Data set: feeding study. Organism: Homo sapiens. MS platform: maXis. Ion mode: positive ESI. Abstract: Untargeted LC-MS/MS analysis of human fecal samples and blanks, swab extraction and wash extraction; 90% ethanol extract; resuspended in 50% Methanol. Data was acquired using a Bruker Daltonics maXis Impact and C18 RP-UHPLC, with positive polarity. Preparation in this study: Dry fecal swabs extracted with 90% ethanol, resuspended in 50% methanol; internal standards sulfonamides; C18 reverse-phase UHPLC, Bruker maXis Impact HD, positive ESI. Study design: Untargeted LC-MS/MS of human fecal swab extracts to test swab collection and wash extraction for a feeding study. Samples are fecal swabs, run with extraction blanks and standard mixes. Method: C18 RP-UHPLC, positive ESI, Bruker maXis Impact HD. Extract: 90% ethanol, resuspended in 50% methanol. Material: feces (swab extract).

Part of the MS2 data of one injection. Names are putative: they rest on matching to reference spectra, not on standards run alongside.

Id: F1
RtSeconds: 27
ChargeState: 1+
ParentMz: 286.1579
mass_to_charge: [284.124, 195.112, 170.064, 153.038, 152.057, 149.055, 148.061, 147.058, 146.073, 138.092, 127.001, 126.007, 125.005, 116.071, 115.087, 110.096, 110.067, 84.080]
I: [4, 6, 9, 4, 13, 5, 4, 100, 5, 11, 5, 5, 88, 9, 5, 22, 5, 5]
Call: Ion C13H24N3O2S+, likely [M+H]+ of C13H23N3O2S; structure open.
Peaks: 84.080 = C5H10N+; 110.096 = C7H12N+; 115.087 = C5H11N2O+; 116.071 = C5H10NO2+; 125.005 = C6H5OS+; 138.092 = C8H12NO+; 146.073 = C5H12N3S+; 147.058 = C5H11N2OS+; 153.038 = C8H9OS+; 170.064 = C8H12NOS+; 195.112 = C10H15N2O2+
Structure candidates for C13H23N3O2S [M+H]+, most likely first: CNC(C=O)NCCSCc1ccc(CN(C)C)o1 (0.08); CN(C)Cc1ccc(CSCCNC(=O)N(C)C)o1 (in silico) (0.06); none of these (0.86)

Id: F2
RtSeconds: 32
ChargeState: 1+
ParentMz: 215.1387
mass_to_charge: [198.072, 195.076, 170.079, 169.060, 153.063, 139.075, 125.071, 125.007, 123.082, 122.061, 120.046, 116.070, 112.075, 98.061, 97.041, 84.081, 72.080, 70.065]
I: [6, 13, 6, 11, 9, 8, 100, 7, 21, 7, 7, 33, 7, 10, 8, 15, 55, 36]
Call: Ion C10H19N2O3+, likely [M+H]+ of C10H18N2O3; structure open. Class: Carboxylic acids and derivatives.
Peaks: 70.065 = C4H8N+; 72.080 = C4H10N+; 84.081 = C5H10N+; 98.061 = C5H8NO+; 112.075 = C6H10NO+; 116.070 = C5H10NO2+; 122.061 = C7H8NO+; 125.071 = C6H9N2O+; 139.075 = C8H11O2+; 170.079 = C8H12NO3+

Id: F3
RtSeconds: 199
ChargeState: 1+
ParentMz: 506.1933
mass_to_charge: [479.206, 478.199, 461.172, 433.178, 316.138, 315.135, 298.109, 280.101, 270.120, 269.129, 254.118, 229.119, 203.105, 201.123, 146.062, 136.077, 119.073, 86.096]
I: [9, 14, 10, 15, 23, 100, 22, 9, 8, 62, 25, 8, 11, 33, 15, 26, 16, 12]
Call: Ion C27H28N3O7+, likely [M+H]+ of C27H27N3O7; structure open. Class: Carboxylic acids and derivatives.
Peaks: 86.096 = C5H12N+; 201.123 = C9H17N2O3+; 203.105 = C13H15O2+; 254.118 = C16H16NO2+; 433.178 = C25H25N2O5+; 461.172 = C26H25N2O6+; 478.199 = C26H28N3O6+
Structure candidates for C27H27N3O7 [M+H]+, most likely first: NC1Cc2ccc(O)c(c2)Oc2ccc(cc2)CC(C(=O)O)NC(=O)C(Cc2ccc(O)cc2)NC1=O (in silico) (0.14); NC1Cc2ccc(cc2)Oc2cc(ccc2O)CC(C(=O)O)N=C(O)C(Cc2ccc(O)cc2)N=C1O (in silico) (0.03); none of these (0.83)

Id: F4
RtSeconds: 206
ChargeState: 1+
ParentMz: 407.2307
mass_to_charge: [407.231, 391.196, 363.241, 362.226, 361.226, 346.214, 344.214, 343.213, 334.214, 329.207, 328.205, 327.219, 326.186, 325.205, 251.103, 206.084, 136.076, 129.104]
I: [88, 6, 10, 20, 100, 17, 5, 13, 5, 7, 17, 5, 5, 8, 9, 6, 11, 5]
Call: Ion C25H31N2O3+; neutral C25H30N2O3, RDBE 12; structure open.
Peaks: 129.104 = C6H13N2O+; 136.076 = C8H10NO+; 251.103 = C17H15O2+; 328.205 = C24H26N+; 334.214 = C23H28NO+; 346.214 = C24H28NO+; 361.226 = C24H29N2O+; 363.241 = C24H31N2O+; 391.196 = C24H27N2O3+; 407.231 = C25H31N2O3+ precursor

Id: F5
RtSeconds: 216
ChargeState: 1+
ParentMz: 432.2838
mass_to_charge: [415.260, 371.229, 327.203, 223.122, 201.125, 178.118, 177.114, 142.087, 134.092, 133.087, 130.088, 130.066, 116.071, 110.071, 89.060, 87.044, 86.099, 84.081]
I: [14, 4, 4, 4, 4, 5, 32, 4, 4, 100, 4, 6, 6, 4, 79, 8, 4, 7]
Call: Composition C18H42NO10+; not identified further. Class: Organooxygen compounds.
Peaks: 87.044 = C4H7O2+; 89.060 = C4H9O2+; 133.087 = C6H13O3+; 201.125 = C14H17O+

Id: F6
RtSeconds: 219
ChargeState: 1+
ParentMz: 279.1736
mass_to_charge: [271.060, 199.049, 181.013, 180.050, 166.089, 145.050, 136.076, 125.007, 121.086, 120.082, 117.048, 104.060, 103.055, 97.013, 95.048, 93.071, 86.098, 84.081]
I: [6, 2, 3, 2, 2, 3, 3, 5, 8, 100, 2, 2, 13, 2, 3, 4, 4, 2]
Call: [M+H]+ of C15H22N2O3: H-Ile-Phe, CCC(C)C(N)C(=O)NC(Cc1ccccc1)C(=O)O, or an isomer much like it. Class: Carboxylic acids and derivatives.
Peaks: 86.098 = C5H12N+; 103.055 = C8H7+; 120.082 = C8H10N+
Structure candidates for C15H22N2O3 [M+H]+, most likely first: H-Phe-Leu-OH, CC(C)CC(NC(=O)C(N)Cc1ccccc1)C(=O)O (0.13); H-Ile-Phe, CCC(C)C(N)C(=O)NC(Cc1ccccc1)C(=O)O (0.04); Phenylalanylisoleucine, CCC(C)C(NC(=O)C(N)Cc1ccccc1)C(=O)O (0.04); none of these (0.79)

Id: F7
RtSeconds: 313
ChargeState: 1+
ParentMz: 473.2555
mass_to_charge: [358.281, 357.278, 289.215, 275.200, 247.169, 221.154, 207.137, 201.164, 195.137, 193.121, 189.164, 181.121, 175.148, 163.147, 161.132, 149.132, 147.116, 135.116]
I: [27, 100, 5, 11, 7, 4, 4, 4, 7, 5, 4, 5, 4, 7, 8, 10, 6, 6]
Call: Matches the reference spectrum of Ursodeoxycholic acid 3-sulfate. Formula C24H40O7S, ion [M+H]+, structure CC(CCC(=O)O)C1CCC2C3C(O)CC4CC(OS(=O)(=O)O)CCC4(C)C3CCC12C. Compound class: Lipids and lipid-like molecules > Steroids and steroid derivatives.
Peaks: 135.116 = C10H15+; 147.116 = C11H15+; 149.132 = C11H17+; 161.132 = C12H17+; 163.147 = C12H19+; 175.148 = C13H19+; 181.121 = C11H17O2+; 193.121 = C12H17O2+; 195.137 = C12H19O2+; 201.164 = C15H21+; 207.137 = C13H19O2+; 357.278 = C21H41O2S+

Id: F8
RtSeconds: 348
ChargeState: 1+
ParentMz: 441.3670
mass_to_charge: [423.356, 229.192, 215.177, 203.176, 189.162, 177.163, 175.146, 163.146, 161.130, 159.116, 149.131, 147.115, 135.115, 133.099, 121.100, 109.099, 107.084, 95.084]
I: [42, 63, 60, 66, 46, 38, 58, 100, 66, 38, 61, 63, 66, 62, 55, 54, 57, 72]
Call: Composition C30H49O2+; not identified further. Class: Prenol lipids.
Peaks: 95.084 = C7H11+; 107.084 = C8H11+; 109.099 = C8H13+; 121.100 = C9H13+; 133.099 = C10H13+; 135.115 = C10H15+; 147.115 = C11H15+; 149.131 = C11H17+; 159.116 = C12H15+; 163.146 = C12H19+; 175.146 = C13H19+; 177.163 = C13H21+; 189.162 = C14H21+; 203.176 = C15H23+; 215.177 = C16H23+; 229.192 = C17H25+; 423.356 = C30H47O+

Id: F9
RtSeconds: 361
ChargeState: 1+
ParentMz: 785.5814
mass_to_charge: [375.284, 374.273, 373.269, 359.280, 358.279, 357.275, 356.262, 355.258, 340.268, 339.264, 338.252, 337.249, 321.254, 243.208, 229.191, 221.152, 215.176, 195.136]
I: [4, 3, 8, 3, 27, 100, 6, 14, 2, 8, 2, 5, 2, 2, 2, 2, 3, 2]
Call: Composition C48H81O8+; not identified further. Class: Steroids and steroid derivatives.
Peaks: 337.249 = C24H33O+; 339.264 = C24H35O+; 355.258 = C24H35O2+; 357.275 = C24H37O2+; 373.269 = C24H37O3+; 375.284 = C24H39O3+
Structure candidates for C24H40O4 [2M+H]+, most likely first: Deoxycholic acid, CC(CCC(=O)O)C1CCC2C3CCC4CC(O)CCC4(C)C3CC(O)C12C (0.30); ChenoDeoxyCholic acid, CC(CCC(=O)O)C1CCC2C3C(O)CC4CC(O)CCC4(C)C3CCC12C (0.13); Hyodeoxycholic acid, CC(CCC(=O)O)C1CCC2C3CC(O)C4CC(O)CCC4(C)C3CCC12C (0.05); CC(CCC(=O)O)C1CCC2C3CCC4CC(O)CCC4(C)C3C(O)CC12C (0.04); 1beta,3alpha-Dihydroxy-5beta-cholan-24-oic Acid, CC(CCC(=O)O)C1CCC2C3CCC4CC(O)CC(O)C4(C)C3CCC12C (0.03); none of these (0.45)

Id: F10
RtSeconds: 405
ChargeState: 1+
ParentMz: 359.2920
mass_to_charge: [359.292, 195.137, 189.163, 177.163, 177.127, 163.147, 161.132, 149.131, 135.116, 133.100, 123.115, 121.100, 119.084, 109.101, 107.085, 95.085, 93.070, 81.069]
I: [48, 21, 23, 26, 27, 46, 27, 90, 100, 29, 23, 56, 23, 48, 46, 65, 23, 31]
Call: Level 2: Lithocholic acid | C24H40O3 | [M+H-H2O]+ | CC(CCC(=O)O)C1CCC2C3CCC4CC(O)CCC4(C)C3CCC12C. Belongs to Lipids and lipid-like molecules / Steroids and steroid derivatives.
Peaks: 95.085 = C7H11+; 107.085 = C8H11+; 109.101 = C8H13+; 119.084 = C9H11+; 121.100 = C9H13+; 123.115 = C9H15+; 133.100 = C10H13+; 135.116 = C10H15+; 149.131 = C11H17+; 161.132 = C12H17+; 163.147 = C12H19+; 177.127 = C12H17O+; 177.163 = C13H21+; 189.163 = C14H21+; 195.137 = C12H19O2+; 359.292 = C24H39O2+ precursor

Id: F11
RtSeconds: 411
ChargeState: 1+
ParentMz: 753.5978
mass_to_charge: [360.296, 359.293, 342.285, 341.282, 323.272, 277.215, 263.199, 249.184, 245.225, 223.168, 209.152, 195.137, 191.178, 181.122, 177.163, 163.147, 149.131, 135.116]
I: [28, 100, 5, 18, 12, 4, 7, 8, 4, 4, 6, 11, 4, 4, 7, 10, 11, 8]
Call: Composition C48H81O6+; not identified further. Class: Steroids and steroid derivatives.
Peaks: 135.116 = C10H15+; 149.131 = C11H17+; 163.147 = C12H19+; 177.163 = C13H21+; 181.122 = C11H17O2+; 191.178 = C14H23+; 195.137 = C12H19O2+; 209.152 = C13H21O2+; 245.225 = C18H29+; 249.184 = C16H25O2+; 263.199 = C17H27O2+; 323.272 = C24H35+; 341.282 = C24H37O+; 359.293 = C24H39O2+

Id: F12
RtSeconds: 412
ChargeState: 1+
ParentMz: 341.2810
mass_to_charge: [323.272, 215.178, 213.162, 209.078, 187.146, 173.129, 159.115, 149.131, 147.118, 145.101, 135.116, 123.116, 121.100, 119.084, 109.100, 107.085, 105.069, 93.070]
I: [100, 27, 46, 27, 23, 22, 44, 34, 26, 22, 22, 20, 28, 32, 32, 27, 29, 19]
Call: Composition C24H37O+; not identified further. May be an in-source fragment of F11.
Peaks: 93.070 = C7H9+; 105.069 = C8H9+; 107.085 = C8H11+; 109.100 = C8H13+; 119.084 = C9H11+; 121.100 = C9H13+; 123.116 = C9H15+; 135.116 = C10H15+; 145.101 = C11H13+; 147.118 = C11H15+; 149.131 = C11H17+; 159.115 = C12H15+; 187.146 = C14H19+; 213.162 = C16H21+; 215.178 = C16H23+; 323.272 = C24H35+

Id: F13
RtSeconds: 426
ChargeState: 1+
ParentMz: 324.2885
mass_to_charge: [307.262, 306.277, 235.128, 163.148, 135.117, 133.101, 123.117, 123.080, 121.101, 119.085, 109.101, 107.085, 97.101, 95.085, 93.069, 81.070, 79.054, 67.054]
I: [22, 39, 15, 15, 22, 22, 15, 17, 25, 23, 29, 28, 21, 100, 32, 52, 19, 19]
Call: Composition C20H38NO2+; not identified further.
Peaks: 67.054 = C5H7+; 79.054 = C6H7+; 81.070 = C6H9+; 93.069 = C7H9+; 95.085 = C7H11+; 97.101 = C7H13+; 107.085 = C8H11+; 109.101 = C8H13+; 119.085 = C9H11+; 121.101 = C9H13+; 123.117 = C9H15+; 133.101 = C10H13+; 135.117 = C10H15+; 163.148 = C12H19+; 306.277 = C20H36NO+; 307.262 = C20H35O2+

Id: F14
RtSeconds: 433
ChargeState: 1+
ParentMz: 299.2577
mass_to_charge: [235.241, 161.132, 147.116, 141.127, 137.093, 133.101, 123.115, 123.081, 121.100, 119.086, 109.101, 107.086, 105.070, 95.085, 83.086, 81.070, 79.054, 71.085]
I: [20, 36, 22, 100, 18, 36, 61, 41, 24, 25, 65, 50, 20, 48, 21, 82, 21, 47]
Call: Composition C18H35O3+; not identified further. Class: Fatty Acyls.
Peaks: 71.085 = C5H11+; 79.054 = C6H7+; 81.070 = C6H9+; 83.086 = C6H11+; 95.085 = C7H11+; 105.070 = C8H9+; 107.086 = C8H11+; 109.101 = C8H13+; 119.086 = C9H11+; 121.100 = C9H13+; 123.115 = C9H15+; 133.101 = C10H13+; 141.127 = C9H17O+; 147.116 = C11H15+; 161.132 = C12H17+; 235.241 = C17H31+

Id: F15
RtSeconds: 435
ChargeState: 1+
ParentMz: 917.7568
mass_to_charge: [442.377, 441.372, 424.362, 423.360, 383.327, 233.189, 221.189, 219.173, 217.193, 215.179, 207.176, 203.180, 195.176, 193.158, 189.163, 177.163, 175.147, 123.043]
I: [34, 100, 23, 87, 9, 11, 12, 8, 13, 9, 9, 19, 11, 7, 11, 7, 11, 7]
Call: Composition C60H101O6+; not identified further.
Peaks: 123.043 = C7H7O2+; 175.147 = C13H19+; 177.163 = C13H21+; 189.163 = C14H21+; 193.158 = C13H21O+; 195.176 = C13H23O+; 203.180 = C15H23+; 215.179 = C16H23+; 217.193 = C16H25+; 219.173 = C15H23O+; 221.189 = C15H25O+; 233.189 = C16H25O+; 383.327 = C27H43O+; 423.360 = C30H47O+; 441.372 = C30H49O2+

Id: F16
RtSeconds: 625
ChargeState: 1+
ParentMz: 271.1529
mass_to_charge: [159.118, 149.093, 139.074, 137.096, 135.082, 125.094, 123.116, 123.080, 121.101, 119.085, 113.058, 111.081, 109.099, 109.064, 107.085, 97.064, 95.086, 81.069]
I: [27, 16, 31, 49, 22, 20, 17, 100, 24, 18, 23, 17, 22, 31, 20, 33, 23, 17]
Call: Composition C14H23O5+; not identified further.
Peaks: 81.069 = C6H9+; 95.086 = C7H11+; 97.064 = C6H9O+; 107.085 = C8H11+; 109.064 = C7H9O+; 111.081 = C7H11O+; 113.058 = C6H9O2+; 119.085 = C9H11+; 121.101 = C9H13+; 123.116 = C9H15+; 125.094 = C8H13O+; 135.082 = C9H11O+; 137.096 = C9H13O+; 139.074 = C8H11O2+; 159.118 = C12H15+

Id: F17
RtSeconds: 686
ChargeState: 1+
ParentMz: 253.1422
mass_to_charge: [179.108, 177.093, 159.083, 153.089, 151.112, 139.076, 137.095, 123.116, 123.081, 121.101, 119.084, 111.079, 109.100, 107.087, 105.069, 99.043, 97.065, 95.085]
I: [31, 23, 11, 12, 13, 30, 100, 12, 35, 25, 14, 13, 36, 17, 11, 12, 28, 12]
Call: Composition C14H21O4+; not identified further.
Peaks: 95.085 = C7H11+; 97.065 = C6H9O+; 99.043 = C5H7O2+; 105.069 = C8H9+; 107.087 = C8H11+; 109.100 = C8H13+; 111.079 = C7H11O+; 119.084 = C9H11+; 121.101 = C9H13+; 123.116 = C9H15+; 137.095 = C9H13O+; 139.076 = C8H11O2+; 151.112 = C10H15O+; 153.089 = C9H13O2+; 179.108 = C11H15O2+

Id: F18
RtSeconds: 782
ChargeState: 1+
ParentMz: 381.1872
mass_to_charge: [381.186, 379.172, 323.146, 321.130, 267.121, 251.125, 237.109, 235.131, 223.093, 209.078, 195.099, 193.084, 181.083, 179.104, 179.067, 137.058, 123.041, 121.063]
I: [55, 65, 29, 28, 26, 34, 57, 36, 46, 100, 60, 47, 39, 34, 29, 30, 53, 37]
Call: Ion C18H30NaO7+, likely [M+Na]+ of C18H30O7; structure open.
Peaks: 123.041 = C5H8NaO2+; 179.067 = C8H12NaO3+; 179.104 = C9H16NaO2+; 235.131 = C12H20NaO3+; 321.130 = C15H22NaO6+; 381.186 = C18H30NaO7+ precursor

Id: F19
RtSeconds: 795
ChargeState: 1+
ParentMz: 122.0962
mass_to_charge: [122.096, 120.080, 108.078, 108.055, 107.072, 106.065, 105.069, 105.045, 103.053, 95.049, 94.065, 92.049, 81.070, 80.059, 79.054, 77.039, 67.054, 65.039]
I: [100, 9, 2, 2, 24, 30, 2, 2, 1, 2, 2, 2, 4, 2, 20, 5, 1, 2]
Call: Ion C8H12N+, likely [M+H]+ of C8H11N; structure open.
Peaks: 65.039 = C5H5+; 67.054 = C5H7+; 77.039 = C6H5+; 79.054 = C6H7+; 81.070 = C6H9+; 92.049 = C6H6N+; 94.065 = C6H8N+; 105.069 = C8H9+; 106.065 = C7H8N+; 122.096 = C8H12N+ precursor
Structure candidates for C8H11N [M+H]+, most likely first: 2,4,6-Trimethylpyridine, Cc1cc(C)nc(C)c1 (0.21); 3,5-Xylidine, Cc1cc(C)cc(N)c1 (0.04); 2,3-Xylidine, Cc1cccc(N)c1C (0.03); 2,4-Dimethylaniline, Cc1ccc(N)c(C)c1 (0.03); none of these (0.69)
